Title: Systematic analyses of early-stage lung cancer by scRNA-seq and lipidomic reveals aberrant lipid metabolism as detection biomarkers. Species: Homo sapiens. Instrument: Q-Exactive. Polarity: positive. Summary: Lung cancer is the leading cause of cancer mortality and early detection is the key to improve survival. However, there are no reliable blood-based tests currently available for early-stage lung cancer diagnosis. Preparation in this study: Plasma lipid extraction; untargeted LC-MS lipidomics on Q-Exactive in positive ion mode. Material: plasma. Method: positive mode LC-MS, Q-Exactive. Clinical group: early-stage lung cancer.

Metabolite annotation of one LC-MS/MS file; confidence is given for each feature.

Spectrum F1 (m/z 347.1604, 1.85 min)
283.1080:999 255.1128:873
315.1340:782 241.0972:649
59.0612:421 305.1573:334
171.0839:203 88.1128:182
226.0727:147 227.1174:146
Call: Ion C18H23N2O5+, likely [M+H]+ of C18H22N2O5; structure open.
Fragment ions: 315.1340 = C17H19N2O4+ (loss of CH4O); 283.1080 = C16H15N2O3+ (loss of C2H8O2); 255.1128 = C15H15N2O2+ (loss of C3H8O3); 241.0972 = C14H13N2O2+ (loss of C4H10O3); 227.1174 = C14H15N2O+ (loss of C4H8O4); 226.0727 = C10H12NO5+ (loss of C8H11N); 88.1128 = C5H14N+; 59.0612 = C2H7N2+

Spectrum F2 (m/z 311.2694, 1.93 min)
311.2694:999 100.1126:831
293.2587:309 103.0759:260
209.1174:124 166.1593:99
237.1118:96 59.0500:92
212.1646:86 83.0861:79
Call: Tentative composition C18H35N2O2+.
Fragment ions: 311.2694 = C18H35N2O2+ precursor; 293.2587 = C18H33N2O+ (loss of H2O); 212.1646 = C12H22NO2+ (loss of C6H13N); 166.1593 = C11H20N+ (loss of C7H15NO2); 103.0759 = C5H11O2+; 100.1126 = C6H14N+; 83.0861 = C6H11+; 59.0500 = C3H7O+

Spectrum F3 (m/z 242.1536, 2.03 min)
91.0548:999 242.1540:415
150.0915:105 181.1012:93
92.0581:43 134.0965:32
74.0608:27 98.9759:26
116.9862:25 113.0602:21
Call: Ion formula C16H20NO+; adduct and structure open.
Fragment ions: 242.1540 = C16H20NO+ precursor; 181.1012 = C14H13+ (loss of C2H7NO); 150.0915 = C9H12NO+ (loss of C7H8); 91.0548 = C7H7+ (loss of C9H13NO)

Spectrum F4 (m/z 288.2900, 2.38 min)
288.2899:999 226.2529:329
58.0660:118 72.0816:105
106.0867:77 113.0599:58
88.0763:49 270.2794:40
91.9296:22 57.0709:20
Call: Ion C17H38NO2+, likely [M+H]+ of C17H37NO2; structure open.
Fragment ions: 288.2899 = C17H38NO2+ precursor; 270.2794 = C17H36NO+ (loss of H2O); 226.2529 = C15H32N+ (loss of C2H6O2); 106.0867 = C4H12NO2+ (loss of C13H26); 88.0763 = C4H10NO+; 72.0816 = C4H10N+; 58.0660 = C3H8N+; 57.0709 = C4H9+

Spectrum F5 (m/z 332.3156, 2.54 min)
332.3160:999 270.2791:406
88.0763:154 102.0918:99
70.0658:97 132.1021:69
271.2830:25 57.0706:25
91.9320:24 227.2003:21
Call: Ion C19H42NO3+, likely [M+H]+ of C19H41NO3; structure open. Class: Organonitrogen compounds.
Possible structures for C19H41NO3 [M+H]+ (probability): CCCCCCCCCCCCCN(CCO)CCOCCO (in silico), p=0.20; something else, p=0.80
Fragment ions: 332.3160 = C19H42NO3+ precursor; 270.2791 = C17H36NO+ (loss of C2H6O2); 132.1021 = C6H14NO2+; 102.0918 = C5H12NO+; 88.0763 = C4H10NO+; 70.0658 = C4H8N+; 57.0706 = C4H9+

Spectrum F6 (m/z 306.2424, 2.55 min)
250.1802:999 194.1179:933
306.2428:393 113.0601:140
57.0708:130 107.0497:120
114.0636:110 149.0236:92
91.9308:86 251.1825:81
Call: Ion formula C19H32NO2+; adduct and structure open.
Fragment ions: 306.2428 = C19H32NO2+ precursor; 250.1802 = C15H24NO2+ (loss of C4H8); 194.1179 = C11H16NO2+ (loss of C8H16); 113.0601 = C6H9O2+ (loss of C13H23N); 107.0497 = C7H7O+ (loss of C12H25NO); 57.0708 = C4H9+

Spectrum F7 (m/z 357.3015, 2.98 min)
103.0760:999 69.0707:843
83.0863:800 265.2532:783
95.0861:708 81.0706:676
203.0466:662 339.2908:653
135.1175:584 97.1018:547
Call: Formula C21H40O4 ([M+H]+), rings plus double bonds: 2. No structure assigned.
Fragment ions: 339.2908 = C21H39O3+ (loss of H2O); 265.2532 = C18H33O+ (loss of C3H8O3); 135.1175 = C10H15+; 103.0760 = C5H11O2+; 97.1018 = C7H13+; 95.0861 = C7H11+; 83.0863 = C6H11+; 81.0706 = C6H9+; 69.0707 = C5H9+

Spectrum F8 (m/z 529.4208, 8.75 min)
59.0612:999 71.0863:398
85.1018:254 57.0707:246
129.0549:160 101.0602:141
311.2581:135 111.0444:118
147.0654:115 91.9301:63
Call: Ion formula C29H57N2O6+; adduct and structure open. Another ion of the same compound would help confirm this.
Fragment ions: 311.2581 = C19H35O3+; 147.0654 = C6H11O4+; 129.0549 = C6H9O3+; 111.0444 = C6H7O2+; 101.0602 = C5H9O2+; 85.1018 = C6H13+; 71.0863 = C5H11+; 59.0612 = C2H7N2+; 57.0707 = C4H9+

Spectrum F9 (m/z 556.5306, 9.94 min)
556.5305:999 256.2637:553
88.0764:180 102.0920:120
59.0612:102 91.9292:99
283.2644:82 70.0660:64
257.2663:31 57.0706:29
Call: Tentative composition C34H70NO4+.
Fragment ions: 556.5305 = C34H70NO4+ precursor; 283.2644 = C18H35O2+; 256.2637 = C16H34NO+; 57.0706 = C4H9+

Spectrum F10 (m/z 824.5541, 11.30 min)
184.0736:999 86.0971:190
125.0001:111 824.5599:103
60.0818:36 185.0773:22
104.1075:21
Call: No annotation.

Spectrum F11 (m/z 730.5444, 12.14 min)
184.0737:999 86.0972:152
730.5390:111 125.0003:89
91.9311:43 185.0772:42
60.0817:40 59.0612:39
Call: Ion C40H77NO8P+, likely [M+H]+ of C40H76NO8P; structure open.
Fragment ions: 730.5390 = C40H77NO8P+ precursor; 125.0003 = C2H6O4P+; 86.0972 = C5H12N+; 60.0817 = C3H10N+

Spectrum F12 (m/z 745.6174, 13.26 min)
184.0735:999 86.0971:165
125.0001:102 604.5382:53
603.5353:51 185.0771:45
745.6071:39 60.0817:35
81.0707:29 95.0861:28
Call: Ion C42H86N2O6P+, likely [M+H]+ of C42H85N2O6P; structure open.
Fragment ions: 125.0001 = C2H6O4P+; 86.0971 = C5H12N+

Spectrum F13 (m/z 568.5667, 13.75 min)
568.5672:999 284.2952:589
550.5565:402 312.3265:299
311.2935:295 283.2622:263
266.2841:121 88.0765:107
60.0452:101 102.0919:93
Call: Ion C36H74NO3+, likely [M+H]+ of C36H73NO3; structure open.
Fragment ions: 568.5672 = C36H74NO3+ precursor; 550.5565 = C36H72NO2+ (loss of H2O); 312.3265 = C20H42NO+; 284.2952 = C18H38NO+; 266.2841 = C18H36N+; 102.0919 = C5H12NO+; 88.0765 = C4H10NO+; 60.0452 = C2H6NO+

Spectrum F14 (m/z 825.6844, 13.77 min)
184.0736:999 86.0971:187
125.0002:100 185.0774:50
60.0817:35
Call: Ion formula C48H94N2O6P+; adduct and structure open.
Fragment ions: 125.0002 = C2H6O4P+; 86.0971 = C5H12N+
